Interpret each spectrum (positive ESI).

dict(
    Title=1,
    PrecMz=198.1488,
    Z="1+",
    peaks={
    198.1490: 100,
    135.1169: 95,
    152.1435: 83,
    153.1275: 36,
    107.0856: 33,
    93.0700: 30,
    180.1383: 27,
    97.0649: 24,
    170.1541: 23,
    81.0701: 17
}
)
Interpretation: Composition C11H20NO2+; not identified further. (p = 1.00). Elutes at 5.7 min.
Assigned peaks: 81.0701 = C6H9+ (loss of C5H11NO2); 93.0700 = C7H9+ (loss of C4H11NO2); 97.0649 = C6H9O+ (loss of C5H11NO); 107.0856 = C8H11+ (loss of C3H9NO2); 135.1169 = C10H15+ (loss of CH5NO2); 152.1435 = C10H18N+ (loss of CH2O2); 153.1275 = C10H17O+ (loss of CH3NO); 170.1541 = C10H20NO+ (loss of CO); 180.1383 = C11H18NO+ (loss of H2O); 198.1490 = C11H20NO2+ precursor

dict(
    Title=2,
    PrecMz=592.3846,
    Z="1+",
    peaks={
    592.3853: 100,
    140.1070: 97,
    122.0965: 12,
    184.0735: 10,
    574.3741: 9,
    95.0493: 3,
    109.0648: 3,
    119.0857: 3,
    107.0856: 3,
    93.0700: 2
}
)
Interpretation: Tentative composition C33H54NO8+. (p = 0.88). Elutes at 5.7 min.
Assigned peaks: 122.0965 = C8H12N+; 140.1070 = C8H14NO+; 574.3741 = C33H52NO7+ (loss of H2O); 592.3853 = C33H54NO8+ precursor

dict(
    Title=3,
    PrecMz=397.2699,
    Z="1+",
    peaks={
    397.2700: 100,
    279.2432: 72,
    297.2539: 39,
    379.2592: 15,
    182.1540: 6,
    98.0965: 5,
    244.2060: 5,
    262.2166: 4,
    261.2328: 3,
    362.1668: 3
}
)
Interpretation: Likely formula C21H36N2O5 ([M+H]+, ion C21H37N2O5+). (p = 0.86). Elutes at 5.7 min.
Assigned peaks: 98.0965 = C6H12N+; 182.1540 = C11H20NO+; 244.2060 = C17H26N+ (loss of C4H11NO5); 261.2328 = C17H29N2+ (loss of C4H8O5); 262.2166 = C17H28NO+ (loss of C4H9NO4); 279.2432 = C17H31N2O+ (loss of C4H6O4); 297.2539 = C17H33N2O2+ (loss of C4H4O3); 379.2592 = C21H35N2O4+ (loss of H2O); 397.2700 = C21H37N2O5+ precursor

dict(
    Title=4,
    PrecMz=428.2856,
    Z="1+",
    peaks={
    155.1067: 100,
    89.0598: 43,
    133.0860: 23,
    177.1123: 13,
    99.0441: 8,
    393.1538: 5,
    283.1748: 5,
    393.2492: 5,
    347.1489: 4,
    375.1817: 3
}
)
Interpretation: Likely formula C19H38O9 ([M+NH4]+, ion C19H42NO9+). (p = 0.90). Elutes at 5.7 min.
Assigned peaks: 89.0598 = C4H9O2+; 99.0441 = C5H7O2+; 155.1067 = C9H15O2+; 177.1123 = C8H17O4+; 283.1748 = C12H27O7+ (loss of C7H15NO2); 393.2492 = C19H37O8+ (loss of H2O + NH3)

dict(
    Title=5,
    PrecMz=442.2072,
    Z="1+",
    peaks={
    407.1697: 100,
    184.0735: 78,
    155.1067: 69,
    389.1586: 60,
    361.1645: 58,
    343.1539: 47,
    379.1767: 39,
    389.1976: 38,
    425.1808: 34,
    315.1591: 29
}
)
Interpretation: C21H32NO9+ fits the precursor and fragments; [M+NH4]+ of C21H28O9. Structure not assigned. Elutes at 5.8 min.
Assigned peaks: 155.1067 = C9H15O2+; 184.0735 = C9H12O4+•; 315.1591 = C19H23O4+ (loss of C2H9NO5); 343.1539 = C20H23O5+ (loss of CH9NO4); 361.1645 = C20H25O6+ (loss of CH7NO3); 379.1767 = C20H27O7+ (loss of CH5NO2); 407.1697 = C21H27O8+ (loss of H2O + NH3); 425.1808 = C21H29O9+ (loss of NH3)

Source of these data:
Source given for the study: Ocean Environmental Samples
Mass spectrometer: Q Exactive
Study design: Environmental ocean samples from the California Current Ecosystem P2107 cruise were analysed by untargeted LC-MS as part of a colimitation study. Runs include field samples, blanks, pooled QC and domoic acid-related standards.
This injection: method: Q Exactive
Data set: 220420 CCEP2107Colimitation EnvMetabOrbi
